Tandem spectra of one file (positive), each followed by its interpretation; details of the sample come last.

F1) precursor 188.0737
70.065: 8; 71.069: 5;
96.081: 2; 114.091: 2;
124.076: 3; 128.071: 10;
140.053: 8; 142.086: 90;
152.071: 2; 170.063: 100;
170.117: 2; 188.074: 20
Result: Ion formula C8H14NO2S+; adduct and structure open. Class: Azoles. (p = 1.00). Elutes at 146 s.
Peaks: 70.065: C4H8N+; 128.071: C6H10NO2+ (C2H4S lost); 140.053: C7H10NS+ (CH4O2 lost); 142.086: C7H12NO2+ (CH2S lost); 170.063: C8H12NOS+ (H2O lost); 188.074: C8H14NO2S+ (precursor)

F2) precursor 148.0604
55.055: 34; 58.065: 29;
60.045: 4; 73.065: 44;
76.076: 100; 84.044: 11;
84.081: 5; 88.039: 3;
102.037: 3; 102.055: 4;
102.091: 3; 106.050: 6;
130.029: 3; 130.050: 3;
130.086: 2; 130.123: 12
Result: Likely formula C5H9NO4 ([M+H]+, ion C5H10NO4+). (p = 0.98). Elutes at 147 s.
Peaks: 55.055: C4H7+ (CH3NO4 lost); 58.065: C3H8N+ (C2H2O4 lost); 73.065: C4H9O+ (CHNO3 lost); 76.076: C3H10NO+ (C2O3 lost); 84.044: C4H6NO+ (CH2O2 + H2O lost); 102.055: C4H8NO2+ (CH2O2 lost); 106.050: C3H8NO3+ (C2H2O lost)

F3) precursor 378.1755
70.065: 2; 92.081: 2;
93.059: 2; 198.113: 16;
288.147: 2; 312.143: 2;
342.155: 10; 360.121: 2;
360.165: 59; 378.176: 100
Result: Formula only (level 4): C16H27NO9, [M+H]+. Elutes at 150 s.
Peaks: 198.113: C10H16NO3+; 342.155: C16H24NO7+ (2 H2O lost); 360.165: C16H26NO8+ (H2O lost); 378.176: C16H28NO9+ (precursor)

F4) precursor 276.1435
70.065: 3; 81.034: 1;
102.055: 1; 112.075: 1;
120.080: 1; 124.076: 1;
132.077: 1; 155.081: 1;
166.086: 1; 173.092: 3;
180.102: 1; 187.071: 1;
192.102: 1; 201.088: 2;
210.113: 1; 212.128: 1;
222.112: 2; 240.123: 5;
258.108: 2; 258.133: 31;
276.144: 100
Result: Likely formula C12H21NO6 ([M+H]+, ion C12H22NO6+). (p = 0.73). Elutes at 140 s.
Peaks: 70.065: C4H8N+; 124.076: C7H10NO+; 166.086: C9H12NO2+; 212.128: C11H18NO3+ (CH2O2 + H2O lost); 222.112: C12H16NO3+ (3 H2O lost); 240.123: C12H18NO4+ (2 H2O lost); 258.133: C12H20NO5+ (H2O lost); 276.144: C12H22NO6+ (precursor)

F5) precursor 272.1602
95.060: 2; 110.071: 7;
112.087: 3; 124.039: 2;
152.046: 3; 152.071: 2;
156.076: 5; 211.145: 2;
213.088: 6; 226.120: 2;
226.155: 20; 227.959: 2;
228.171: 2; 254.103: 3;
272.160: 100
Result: Likely formula C12H21N3O4 ([M+H]+, ion C12H22N3O4+). Class: Carboxylic acids and derivatives. (p = 0.75). Elutes at 144 s.
Peaks: 95.060: C5H7N2+; 110.071: C5H8N3+; 112.087: C5H10N3+; 124.039: C6H6NO2+; 152.071: C8H10NO2+; 156.076: C6H10N3O2+; 211.145: C11H19N2O2+ (CH3NO2 lost); 213.088: C9H13N2O4+ (C3H9N lost); 226.155: C11H20N3O2+ (CH2O2 lost); 228.171: C11H22N3O2+ (CO2 lost); 272.160: C12H22N3O4+ (precursor)

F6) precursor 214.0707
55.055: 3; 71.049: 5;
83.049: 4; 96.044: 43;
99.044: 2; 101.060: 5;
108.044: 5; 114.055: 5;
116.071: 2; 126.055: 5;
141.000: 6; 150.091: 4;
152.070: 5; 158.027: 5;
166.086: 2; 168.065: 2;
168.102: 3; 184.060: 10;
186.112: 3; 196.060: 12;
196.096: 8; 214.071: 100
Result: Ion formula C9H12NO5+; adduct and structure open. (p = 1.00). Elutes at 135 s.
Peaks: 55.055: C4H7+; 71.049: C4H7O+; 83.049: C5H7O+; 96.044: C5H6NO+; 99.044: C5H7O2+; 101.060: C5H9O2+; 108.044: C6H6NO+; 114.055: C5H8NO2+; 116.071: C5H10NO2+ (C4H2O3 lost); 126.055: C6H8NO2+ (C3H4O3 lost); 152.070: C8H10NO2+ (CH2O3 lost); 168.065: C8H10NO3+ (CH2O2 lost); 184.060: C8H10NO4+ (CH2O lost); 196.060: C9H10NO4+ (H2O lost); 214.071: C9H12NO5+ (precursor)

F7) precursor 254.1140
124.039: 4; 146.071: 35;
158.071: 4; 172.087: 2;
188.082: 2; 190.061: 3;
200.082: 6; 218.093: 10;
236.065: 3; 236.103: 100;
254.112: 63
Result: Likely formula C11H15N3O4 ([M+H]+, ion C11H16N3O4+). (p = 0.90). Elutes at 144 s.
Peaks: 146.071: C8H8N3+; 200.082: C11H10N3O+ (3 H2O lost); 218.093: C11H12N3O2+ (2 H2O lost); 236.103: C11H14N3O3+ (H2O lost); 254.112: C11H16N3O4+ (precursor)
Candidates for C11H15N3O4 [M+H]+, with the chance of each: 6-(pyridin-2-yldiazenyl)hex-5-ene-1,2,3,4-tetrol, OCC(O)C(O)C(O)C=CN=Nc1ccccn1: 0.08; OCC(O)C(O)C(O)c1cnc(-c2ccc[nH]2)[nH]1 (in silico): 0.03; other: 0.89

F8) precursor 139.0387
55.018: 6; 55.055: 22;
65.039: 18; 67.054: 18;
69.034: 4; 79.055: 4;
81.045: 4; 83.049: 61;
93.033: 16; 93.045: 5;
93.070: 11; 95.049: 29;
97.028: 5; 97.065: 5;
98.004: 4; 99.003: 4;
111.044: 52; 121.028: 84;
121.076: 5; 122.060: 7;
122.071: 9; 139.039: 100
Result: Ion formula C7H7O3+; adduct and structure open. (p = 0.99). Elutes at 149 s.
Peaks: 55.018: C3H3O+ (C4H4O2 lost); 55.055: C4H7+ (C3O3 lost); 65.039: C5H5+ (C2H2O3 lost); 67.054: C5H7+ (C2O3 lost); 69.034: C4H5O+ (C3H2O2 lost); 83.049: C5H7O+ (C2O2 lost); 93.033: C6H5O+ (CH2O2 lost); 95.049: C6H7O+ (CO2 lost); 97.028: C5H5O2+ (C2H2O lost); 111.044: C6H7O2+ (CO lost); 121.028: C7H5O2+ (H2O lost); 139.039: C7H7O3+ (precursor)

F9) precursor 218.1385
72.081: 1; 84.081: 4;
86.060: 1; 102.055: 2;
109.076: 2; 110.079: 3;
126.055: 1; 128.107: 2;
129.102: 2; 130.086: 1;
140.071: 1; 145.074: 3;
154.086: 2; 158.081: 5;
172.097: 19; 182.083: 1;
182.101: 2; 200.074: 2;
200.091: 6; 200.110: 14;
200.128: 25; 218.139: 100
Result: Ion formula C10H20NO4+; adduct and structure open. (p = 1.00). Elutes at 148 s.
Peaks: 72.081: C4H10N+; 84.081: C5H10N+; 86.060: C4H8NO+; 102.055: C4H8NO2+; 128.107: C7H14NO+ (C3H6O3 lost); 130.086: C6H12NO2+ (C4H8O2 lost); 140.071: C7H10NO2+ (C3H10O2 lost); 154.086: C8H12NO2+ (C2H8O2 lost); 158.081: C7H12NO3+ (C3H8O lost); 172.097: C8H14NO3+ (C2H6O lost); 200.128: C10H18NO3+ (H2O lost); 218.139: C10H20NO4+ (precursor)

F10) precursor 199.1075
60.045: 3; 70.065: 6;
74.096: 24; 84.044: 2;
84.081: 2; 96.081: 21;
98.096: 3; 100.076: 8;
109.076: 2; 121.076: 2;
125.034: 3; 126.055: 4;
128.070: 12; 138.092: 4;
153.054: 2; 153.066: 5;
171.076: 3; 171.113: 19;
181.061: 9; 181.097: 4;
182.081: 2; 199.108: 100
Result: Ion formula C9H15N2O3+; adduct and structure open. (p = 1.00). Elutes at 151 s.
Peaks: 60.045: C2H6NO+; 70.065: C4H8N+; 74.096: C4H12N+; 84.044: C4H6NO+; 84.081: C5H10N+; 96.081: C6H10N+; 98.096: C6H12N+; 100.076: C5H10NO+ (C4H5NO2 lost); 109.076: C6H9N2+ (C3H6O3 lost); 121.076: C7H9N2+ (C2H6O3 lost); 125.034: C5H5N2O2+ (C4H10O lost); 126.055: C6H8NO2+ (C3H7NO lost); 128.070: C6H10NO2+ (C3H5NO lost); 138.092: C8H12NO+ (CH3NO2 lost); 153.054: C8H9O3+ (CH6N2 lost); 153.066: C7H9N2O2+ (C2H6O lost); 171.076: C7H11N2O3+ (C2H4 lost); 171.113: C8H15N2O2+ (CO lost); 181.097: C9H13N2O2+ (H2O lost); 182.081: C9H12NO3+ (NH3 lost); 199.108: C9H15N2O3+ (precursor)

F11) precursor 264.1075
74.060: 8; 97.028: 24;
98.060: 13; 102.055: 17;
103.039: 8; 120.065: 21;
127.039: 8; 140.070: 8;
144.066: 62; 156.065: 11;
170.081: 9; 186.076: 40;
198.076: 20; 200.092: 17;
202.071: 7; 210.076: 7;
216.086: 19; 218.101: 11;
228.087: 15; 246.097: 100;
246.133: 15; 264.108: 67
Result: Ion formula C10H18NO7+; adduct and structure open. (p = 0.98). Elutes at 146 s.
Peaks: 74.060: C3H8NO+; 97.028: C5H5O2+; 98.060: C5H8NO+; 102.055: C4H8NO2+; 103.039: C4H7O3+; 120.065: C4H10NO3+; 127.039: C6H7O3+; 140.070: C7H10NO2+; 144.066: C6H10NO3+; 156.065: C7H10NO3+; 170.081: C8H12NO3+ (C2H6O4 lost); 186.076: C8H12NO4+ (C2H6O3 lost); 198.076: C9H12NO4+ (CH6O3 lost); 200.092: C9H14NO4+ (CH2O2 + H2O lost); 202.071: C8H12NO5+ (C2H6O2 lost); 210.076: C10H12NO4+ (3 H2O lost); 216.086: C9H14NO5+ (CH4O2 lost); 218.101: C9H16NO5+ (CH2O2 lost); 228.087: C10H14NO5+ (2 H2O lost); 246.097: C10H16NO6+ (H2O lost); 264.108: C10H18NO7+ (precursor)

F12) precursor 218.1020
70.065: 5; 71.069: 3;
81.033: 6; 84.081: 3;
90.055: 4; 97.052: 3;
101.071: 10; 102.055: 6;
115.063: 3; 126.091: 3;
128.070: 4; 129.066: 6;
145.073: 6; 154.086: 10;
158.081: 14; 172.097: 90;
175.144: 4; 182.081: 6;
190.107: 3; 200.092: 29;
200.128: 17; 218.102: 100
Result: Ion formula C9H16NO5+; adduct and structure open. (p = 1.00). Elutes at 136 s.
Peaks: 70.065: C4H8N+; 81.033: C5H5O+; 102.055: C4H8NO2+; 128.070: C6H10NO2+ (C3H6O3 lost); 154.086: C8H12NO2+ (CH2O2 + H2O lost); 158.081: C7H12NO3+ (C2H4O2 lost); 172.097: C8H14NO3+ (CH2O2 lost); 182.081: C9H12NO3+ (2 H2O lost); 200.092: C9H14NO4+ (H2O lost); 218.102: C9H16NO5+ (precursor)

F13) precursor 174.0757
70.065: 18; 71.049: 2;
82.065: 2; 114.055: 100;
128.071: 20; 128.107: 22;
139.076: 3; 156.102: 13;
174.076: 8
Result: Likely formula C7H11NO4 ([M+H]+, ion C7H12NO4+). (p = 0.93). Elutes at 152 s.
Peaks: 70.065: C4H8N+; 114.055: C5H8NO2+ (C2H4O2 lost); 128.071: C6H10NO2+ (CH2O2 lost); 174.076: C7H12NO4+ (precursor)

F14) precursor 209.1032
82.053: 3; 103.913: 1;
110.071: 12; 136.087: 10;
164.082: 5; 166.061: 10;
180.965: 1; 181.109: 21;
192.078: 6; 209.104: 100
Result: Ion formula C9H13N4O2+; adduct and structure open. (p = 1.00). Elutes at 141 s.
Peaks: 110.071: C5H8N3+ (C4H5NO2 lost); 136.087: C7H10N3+ (C2H3NO2 lost); 164.082: C8H10N3O+ (CH3NO lost); 166.061: C7H8N3O2+ (C2H5N lost); 181.109: C8H13N4O+ (CO lost); 192.078: C9H10N3O2+ (NH3 lost); 209.104: C9H13N4O2+ (precursor)

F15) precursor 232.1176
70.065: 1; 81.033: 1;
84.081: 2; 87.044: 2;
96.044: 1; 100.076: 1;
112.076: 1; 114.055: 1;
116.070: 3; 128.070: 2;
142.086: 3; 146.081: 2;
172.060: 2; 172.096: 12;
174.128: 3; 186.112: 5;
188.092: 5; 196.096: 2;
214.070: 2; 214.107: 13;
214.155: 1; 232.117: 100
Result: Ion formula C10H18NO5+; adduct and structure open. (p = 1.00). Elutes at 151 s.
Peaks: 70.065: C4H8N+; 81.033: C5H5O+; 84.081: C5H10N+; 87.044: C4H7O2+; 96.044: C5H6NO+; 100.076: C5H10NO+; 112.076: C6H10NO+; 114.055: C5H8NO2+; 116.070: C5H10NO2+; 128.070: C6H10NO2+; 142.086: C7H12NO2+ (C3H6O3 lost); 146.081: C6H12NO3+ (C4H6O2 lost); 172.060: C7H10NO4+ (C3H8O lost); 172.096: C8H14NO3+ (C2H4O2 lost); 186.112: C9H16NO3+ (CH2O2 lost); 188.092: C8H14NO4+ (C2H4O lost); 196.096: C10H14NO3+ (2 H2O lost); 214.107: C10H16NO4+ (H2O lost); 232.117: C10H18NO5+ (precursor)

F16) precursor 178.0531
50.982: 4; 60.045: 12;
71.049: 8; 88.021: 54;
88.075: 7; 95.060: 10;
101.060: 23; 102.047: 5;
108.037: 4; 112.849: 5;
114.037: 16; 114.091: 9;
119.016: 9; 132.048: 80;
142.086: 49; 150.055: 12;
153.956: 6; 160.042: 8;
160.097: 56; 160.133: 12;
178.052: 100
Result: Likely formula C6H11NO3S ([M+H]+, ion C6H12NO3S+). (p = 0.96). Elutes at 152 s.
Peaks: 60.045: C2H6NO+; 71.049: C4H7O+; 88.021: C3H6NS+ (C3H6O3 lost); 88.075: C4H10NO+ (C2H2O2S lost); 101.060: C5H9O2+ (CH3NOS lost); 114.037: C5H8NS+ (CH2O2 + H2O lost); 114.091: C6H12NO+ (O2S lost); 119.016: C4H7O2S+ (C2H5NO lost); 132.048: C5H10NOS+ (CH2O2 lost); 160.042: C6H10NO2S+ (H2O lost); 178.052: C6H12NO3S+ (precursor)
Candidates for C6H11NO3S [M+H]+, with the chance of each: 5-methyl-1-oxido-1,4-thiazinan-1-ium-3-carboxylic acid, CC1C[S+]([O-])CC(C(=O)O)N1: 0.14; other: 0.86

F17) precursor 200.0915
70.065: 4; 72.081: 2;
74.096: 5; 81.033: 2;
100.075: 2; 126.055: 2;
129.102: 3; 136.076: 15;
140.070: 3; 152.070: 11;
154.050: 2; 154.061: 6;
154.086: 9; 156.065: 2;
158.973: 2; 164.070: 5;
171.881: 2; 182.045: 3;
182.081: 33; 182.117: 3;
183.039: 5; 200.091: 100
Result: Ion formula C9H14NO4+; adduct and structure open. (p = 0.99). Elutes at 137 s.
Peaks: 70.065: C4H8N+; 72.081: C4H10N+; 81.033: C5H5O+; 100.075: C5H10NO+; 126.055: C6H8NO2+ (C3H6O2 lost); 136.076: C8H10NO+ (CH2O2 + H2O lost); 140.070: C7H10NO2+ (C2H4O2 lost); 152.070: C8H10NO2+ (CH4O2 lost); 154.050: C7H8NO3+ (C2H6O lost); 154.086: C8H12NO2+ (CH2O2 lost); 164.070: C9H10NO2+ (2 H2O lost); 182.081: C9H12NO3+ (H2O lost); 200.091: C9H14NO4+ (precursor)

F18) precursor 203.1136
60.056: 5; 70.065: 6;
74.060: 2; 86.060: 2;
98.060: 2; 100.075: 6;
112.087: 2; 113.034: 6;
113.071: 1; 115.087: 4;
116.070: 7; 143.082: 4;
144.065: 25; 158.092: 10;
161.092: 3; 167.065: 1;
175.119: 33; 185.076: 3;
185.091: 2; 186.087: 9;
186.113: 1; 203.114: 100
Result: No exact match. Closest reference: a known compound, CCC(=O)NC(CCCN=C(N)N)C(=O)O ([M+H]+ 231.1452), shifted by -28.0313 (-C2H4). Likely C7H14N4O3, observed as [M+H]+. The scaffold is a hypothesis. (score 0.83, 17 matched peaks). Elutes at 146 s.
Peaks: 70.065: C4H8N+; 74.060: C3H8NO+; 86.060: C4H8NO+; 98.060: C5H8NO+; 100.075: C5H10NO+; 112.087: C5H10N3+ (C2H5NO3 lost); 113.034: C4H5N2O2+ (C3H10N2O lost); 113.071: C5H9N2O+ (C2H6N2O2 lost); 115.087: C5H11N2O+ (C2H4N2O2 lost); 116.070: C5H10NO2+ (C2H5N3O lost); 143.082: C6H11N2O2+ (CH4N2O lost); 144.065: C6H10NO3+ (CH5N3 lost); 158.092: C6H12N3O2+ (CH3NO lost); 161.092: C6H13N2O3+ (CH2N2 lost); 175.119: C6H15N4O2+ (CO lost); 186.087: C7H12N3O3+ (NH3 lost); 203.114: C7H15N4O3+ (precursor)

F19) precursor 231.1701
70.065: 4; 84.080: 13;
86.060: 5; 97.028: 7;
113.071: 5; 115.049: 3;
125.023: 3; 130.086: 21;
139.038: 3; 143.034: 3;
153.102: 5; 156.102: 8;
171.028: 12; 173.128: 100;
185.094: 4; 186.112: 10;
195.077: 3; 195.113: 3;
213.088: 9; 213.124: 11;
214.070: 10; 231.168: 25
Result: Likely formula C11H22N2O3 ([M+H]+, ion C11H23N2O3+). (p = 0.94). Elutes at 138 s.
Peaks: 70.065: C4H8N+; 84.080: C5H10N+; 86.060: C4H8NO+; 97.028: C5H5O2+; 113.071: C5H9N2O+; 130.086: C6H12NO2+; 153.102: C8H13N2O+ (C3H10O2 lost); 156.102: C8H14NO2+ (C3H9NO lost); 173.128: C8H17N2O2+ (C3H6O lost); 186.112: C9H16NO3+ (C2H7N lost); 231.168: C11H23N2O3+ (precursor)
Candidates for C11H22N2O3 [M+H]+, with the chance of each: CC(=O)CC(C)NCCCCC(N)C(=O)O: 0.21; CC(=O)CC(C)NC(CCCCN)C(=O)O: 0.20; other: 0.59

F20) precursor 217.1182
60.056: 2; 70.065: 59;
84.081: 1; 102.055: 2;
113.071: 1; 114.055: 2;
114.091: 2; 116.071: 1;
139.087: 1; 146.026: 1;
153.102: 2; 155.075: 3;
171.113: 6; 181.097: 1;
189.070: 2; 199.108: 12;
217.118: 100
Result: Likely formula C9H16N2O4 ([M+H]+, ion C9H17N2O4+). Class: Carboxylic acids and derivatives. (p = 0.94). Elutes at 137 s.
Peaks: 70.065: C4H8N+; 171.113: C8H15N2O2+ (CH2O2 lost); 199.108: C9H15N2O3+ (H2O lost); 217.118: C9H17N2O4+ (precursor)
Candidates for C9H16N2O4 [M+H]+, with the chance of each: prolylthreonine, CC(O)C(NC(=O)C1CCCN1)C(=O)O: 0.47; H-thr-pro-oh, CC(O)C(N)C(=O)N1CCCC1C(=O)O: 0.04; other: 0.49

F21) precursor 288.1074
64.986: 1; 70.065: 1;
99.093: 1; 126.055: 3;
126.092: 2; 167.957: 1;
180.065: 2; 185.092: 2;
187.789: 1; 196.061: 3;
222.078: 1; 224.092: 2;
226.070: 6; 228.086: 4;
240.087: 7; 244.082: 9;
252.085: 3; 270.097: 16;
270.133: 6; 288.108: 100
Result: Tentative composition C12H18NO7+. (p = 0.89). Elutes at 132 s.
Peaks: 64.986: HO4+; 70.065: C4H8N+; 126.055: C6H8NO2+; 126.092: C7H12NO+; 180.065: C9H10NO3+; 196.061: C9H10NO4+ (C3H8O3 lost); 224.092: C11H14NO4+ (CH2O2 + H2O lost); 226.070: C10H12NO5+ (C2H6O2 lost); 228.086: C10H14NO5+ (C2H4O2 lost); 240.087: C11H14NO5+ (CH4O2 lost); 244.082: C10H14NO6+ (C2H4O lost); 270.097: C12H16NO6+ (H2O lost); 288.108: C12H18NO7+ (precursor)

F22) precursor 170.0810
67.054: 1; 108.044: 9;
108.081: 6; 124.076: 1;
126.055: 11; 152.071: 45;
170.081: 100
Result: Likely formula C8H11NO3 ([M+H]+, ion C8H12NO3+). (p = 0.95). Elutes at 134 s.
Peaks: 108.044: C6H6NO+ (C2H6O2 lost); 108.081: C7H10N+ (CH2O3 lost); 126.055: C6H8NO2+ (C2H4O lost); 152.071: C8H10NO2+ (H2O lost); 170.081: C8H12NO3+ (precursor)
Candidates for C8H11NO3 [M+H]+, with the chance of each: pyridoxine, Cc1ncc(CO)c(CO)c1O: 0.38; other: 0.62

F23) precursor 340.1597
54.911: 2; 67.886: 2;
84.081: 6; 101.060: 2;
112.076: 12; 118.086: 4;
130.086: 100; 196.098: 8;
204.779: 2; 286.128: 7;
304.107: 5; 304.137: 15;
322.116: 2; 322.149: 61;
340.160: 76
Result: Likely formula C13H25NO9 ([M+H]+, ion C13H26NO9+). (p = 0.75). Elutes at 151 s.
Peaks: 84.081: C5H10N+; 112.076: C6H10NO+; 130.086: C6H12NO2+; 196.098: C10H14NO3+; 286.128: C13H20NO6+ (3 H2O lost); 322.149: C13H24NO8+ (H2O lost); 340.160: C13H26NO9+ (precursor)

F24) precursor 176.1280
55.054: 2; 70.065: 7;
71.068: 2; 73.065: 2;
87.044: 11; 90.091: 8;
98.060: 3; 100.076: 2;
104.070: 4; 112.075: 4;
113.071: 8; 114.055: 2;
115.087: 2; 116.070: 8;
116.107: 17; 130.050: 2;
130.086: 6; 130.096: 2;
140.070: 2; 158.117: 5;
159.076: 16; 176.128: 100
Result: Likely formula C8H17NO3 ([M+H]+, ion C8H18NO3+). (p = 0.95). Elutes at 143 s.
Peaks: 55.054: C4H7+; 70.065: C4H8N+; 73.065: C4H9O+; 87.044: C4H7O2+ (C4H11NO lost); 90.091: C4H12NO+ (C4H6O2 lost); 98.060: C5H8NO+ (C3H10O2 lost); 100.076: C5H10NO+ (C3H8O2 lost); 104.070: C4H10NO2+ (C4H8O lost); 112.075: C6H10NO+ (C2H8O2 lost); 114.055: C5H8NO2+ (C3H10O lost); 116.070: C5H10NO2+ (C3H8O lost); 116.107: C6H14NO+ (C2H4O2 lost); 130.086: C6H12NO2+ (C2H6O lost); 158.117: C8H16NO2+ (H2O lost); 176.128: C8H18NO3+ (precursor)
Candidates for C8H17NO3 [M+H]+, with the chance of each: 3-[(1-hydroxy-2-methylpropan-2-yl)amino]butanoic acid, CC(CC(=O)O)NC(C)(C)CO: 0.10; other: 0.90

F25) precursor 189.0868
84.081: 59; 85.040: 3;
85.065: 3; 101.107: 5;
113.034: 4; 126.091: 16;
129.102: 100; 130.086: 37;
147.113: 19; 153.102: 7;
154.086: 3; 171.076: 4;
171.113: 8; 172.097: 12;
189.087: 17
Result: Ion formula C7H13N2O4+; adduct and structure open. (p = 0.94). Elutes at 136 s.
Peaks: 84.081: C5H10N+; 101.107: C5H13N2+ (C2O4 lost); 130.086: C6H12NO2+ (CHNO2 lost); 189.087: C7H13N2O4+ (precursor)

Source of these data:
Source: Homo sapiens
Material: stool
Extract: wet
Treatment: vegan diet
Method: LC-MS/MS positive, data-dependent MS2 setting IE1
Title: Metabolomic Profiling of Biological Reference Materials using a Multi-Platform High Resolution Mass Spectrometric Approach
